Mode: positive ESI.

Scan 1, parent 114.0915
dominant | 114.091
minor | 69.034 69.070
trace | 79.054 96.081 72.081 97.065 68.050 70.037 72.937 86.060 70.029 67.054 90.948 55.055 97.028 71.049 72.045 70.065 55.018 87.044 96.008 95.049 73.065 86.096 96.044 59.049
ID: The ion is C6H12NO+. Observed at 209 s.

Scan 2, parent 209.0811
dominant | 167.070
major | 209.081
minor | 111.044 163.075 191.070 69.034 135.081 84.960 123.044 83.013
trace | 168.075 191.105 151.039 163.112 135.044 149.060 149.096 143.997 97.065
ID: The ion is C11H13O4+. Observed at 203 s.

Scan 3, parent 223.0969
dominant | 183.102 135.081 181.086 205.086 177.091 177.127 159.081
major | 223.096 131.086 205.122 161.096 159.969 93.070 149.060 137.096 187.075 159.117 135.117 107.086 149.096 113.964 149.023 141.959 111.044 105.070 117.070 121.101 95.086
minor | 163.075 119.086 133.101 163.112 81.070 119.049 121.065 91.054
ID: The ion is C12H15O4+. Observed at 207 s.

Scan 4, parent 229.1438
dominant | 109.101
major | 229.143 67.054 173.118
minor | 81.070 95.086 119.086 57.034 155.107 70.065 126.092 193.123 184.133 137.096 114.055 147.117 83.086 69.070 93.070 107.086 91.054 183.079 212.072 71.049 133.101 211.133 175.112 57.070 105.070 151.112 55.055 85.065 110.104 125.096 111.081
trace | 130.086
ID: Level 4: C12H20O4 | [M+H]+. Observed at 205 s.

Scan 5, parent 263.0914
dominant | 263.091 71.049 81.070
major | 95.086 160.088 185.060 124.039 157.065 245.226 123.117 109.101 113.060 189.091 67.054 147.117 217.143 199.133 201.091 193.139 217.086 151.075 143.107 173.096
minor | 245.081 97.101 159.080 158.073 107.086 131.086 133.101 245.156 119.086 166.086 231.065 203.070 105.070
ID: Best ion formula, uncertain: C14H15O5+. Observed at 200 s.

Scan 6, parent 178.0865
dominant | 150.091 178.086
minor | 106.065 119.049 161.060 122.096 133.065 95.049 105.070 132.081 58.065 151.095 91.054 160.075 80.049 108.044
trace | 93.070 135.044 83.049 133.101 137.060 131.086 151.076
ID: Peaks explained: 150.091 C9H12NO+, 119.049 C8H7O+, 106.065 C7H8N+. The ion is C10H12NO2+. Observed at 209 s.

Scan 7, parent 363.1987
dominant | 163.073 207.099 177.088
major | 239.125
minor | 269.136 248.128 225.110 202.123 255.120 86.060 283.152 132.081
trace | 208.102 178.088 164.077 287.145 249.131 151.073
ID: Peaks explained: 177.088 C7H9N6+, 163.073 C6H7N6+. Ion C13H27N6O6+, likely [M+H]+ of C13H26N6O6; structure open. Observed at 203 s.
Candidates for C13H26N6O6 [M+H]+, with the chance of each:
- COCN(CO)c1nc(N(CO)COC)nc(N(COC)COC)n1 (0.46)
- COCN(COC)c1nc(N(CO)CO)nc(N(COC)COC)n1 (0.23)
- not listed (0.31)

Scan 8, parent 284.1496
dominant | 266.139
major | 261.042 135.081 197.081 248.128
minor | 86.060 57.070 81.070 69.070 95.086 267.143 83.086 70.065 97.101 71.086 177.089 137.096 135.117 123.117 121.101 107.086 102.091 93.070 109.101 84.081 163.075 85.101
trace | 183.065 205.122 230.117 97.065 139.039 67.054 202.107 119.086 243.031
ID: Assigned ions: 266.139 C14H20NO4+, 248.128 C14H18NO3+, 197.081 C10H13O4+, 135.081 C9H11O+, 86.060 C4H8NO+, 57.070 C4H9+. The ion is C14H22NO5+. Observed at 207 s.

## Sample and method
Sample origin: Alternaria
Instrument: Q Exactive
Preparation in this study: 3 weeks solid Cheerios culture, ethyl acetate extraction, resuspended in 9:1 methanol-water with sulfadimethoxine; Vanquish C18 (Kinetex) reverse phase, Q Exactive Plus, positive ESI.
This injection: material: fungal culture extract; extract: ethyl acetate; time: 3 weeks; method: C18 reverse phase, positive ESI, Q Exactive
Project: Chemical and Genetic Fungal Diversity
